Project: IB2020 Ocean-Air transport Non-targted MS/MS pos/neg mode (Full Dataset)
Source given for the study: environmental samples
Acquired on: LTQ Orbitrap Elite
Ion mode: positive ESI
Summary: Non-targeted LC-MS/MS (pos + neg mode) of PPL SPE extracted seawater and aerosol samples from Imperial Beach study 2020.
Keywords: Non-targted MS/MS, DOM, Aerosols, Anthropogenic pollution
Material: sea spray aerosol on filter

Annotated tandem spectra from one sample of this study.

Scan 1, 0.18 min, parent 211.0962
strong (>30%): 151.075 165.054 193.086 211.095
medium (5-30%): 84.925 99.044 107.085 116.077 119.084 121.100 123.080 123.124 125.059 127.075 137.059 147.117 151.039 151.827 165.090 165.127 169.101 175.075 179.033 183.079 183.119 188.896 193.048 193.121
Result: C11H15O4+; most likely C11H14O4 as [M+H]+. No structure assigned.
Possible structures for C11H14O4 [M+H]+ (probability): COc1ccc(CCC(=O)O)cc1OC 12%; bis(prop-2-enyl) (E)-pent-2-enedioate, C=CCOC(=O)C=CCC(=O)OCC=C 4%; other 84%
Peak assignments: 211.095: precursor; 193.086: C11H13O3+ (H2O lost); 175.075: C11H11O2+ (2 H2O lost); 165.090: C10H13O2+ (CH2O2 lost); 165.054: C9H9O3+ (C2H6O lost); 151.075: C9H11O2+ (C2H4O2 lost); 151.039: C8H7O3+ (C3H8O lost); 137.059: C8H9O2+ (C3H6O2 lost); 127.075: C7H11O2+ (C4H4O2 lost); 125.059: C7H9O2+ (C4H6O2 lost); 123.080: C8H11O+ (C3H4O3 lost); 121.100: C9H13+ (C2H2O4 lost); 119.084: C9H11+ (C2H4O4 lost); 107.085: C8H11+ (C3H4O4 lost); 99.044: C5H7O2+ (C6H8O2 lost)

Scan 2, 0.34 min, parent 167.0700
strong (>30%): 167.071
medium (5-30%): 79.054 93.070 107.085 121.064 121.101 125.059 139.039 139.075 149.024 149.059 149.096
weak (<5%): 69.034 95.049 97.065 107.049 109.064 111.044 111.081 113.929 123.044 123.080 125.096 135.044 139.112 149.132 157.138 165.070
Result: The ion is C9H11O3+.
Peak assignments: 167.071: precursor; 149.059: C9H9O2+ (H2O lost); 139.075: C8H11O2+ (CO lost); 139.039: C7H7O3+ (C2H4 lost); 135.044: C8H7O2+ (CH4O lost); 125.059: C7H9O2+ (C2H2O lost); 123.080: C8H11O+ (CO2 lost); 123.044: C7H7O2+ (C2H4O lost); 121.064: C8H9O+ (CH2O2 lost); 111.081: C7H11O+ (C2O2 lost); 111.044: C6H7O2+ (C3H4O lost); 109.064: C7H9O+ (C2H2O2 lost); 107.049: C7H7O+ (C2H4O2 lost); 97.065: C6H9O+ (C3H2O2 lost); 95.049: C6H7O+ (C3H4O2 lost); 93.070: C7H9+ (C2H2O3 lost); 79.054: C6H7+ (C3H4O3 lost)

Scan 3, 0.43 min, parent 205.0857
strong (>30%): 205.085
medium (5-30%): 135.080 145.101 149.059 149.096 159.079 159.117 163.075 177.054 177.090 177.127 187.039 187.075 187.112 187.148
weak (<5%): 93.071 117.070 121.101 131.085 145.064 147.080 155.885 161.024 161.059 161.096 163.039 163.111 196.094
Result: The ion is C12H13O3+.
Peak assignments: 205.085: precursor; 187.075: C12H11O2+ (H2O lost); 177.090: C11H13O2+ (CO lost); 177.054: C10H9O3+ (C2H4 lost); 163.075: C10H11O2+ (C2H2O lost); 163.039: C9H7O3+ (C3H6 lost); 161.096: C11H13O+ (CO2 lost); 161.059: C10H9O2+ (C2H4O lost); 159.079: C11H11O+ (CH2O2 lost); 149.096: C10H13O+ (C2O2 lost); 149.059: C9H9O2+ (C3H4O lost); 147.080: C10H11O+ (C2H2O2 lost); 145.064: C10H9O+ (C2H4O2 lost); 135.080: C9H11O+ (C3H2O2 lost); 131.085: C10H11+ (C2H2O3 lost); 121.101: C9H13+ (C3O3 lost); 117.070: C9H9+ (C3H4O3 lost)
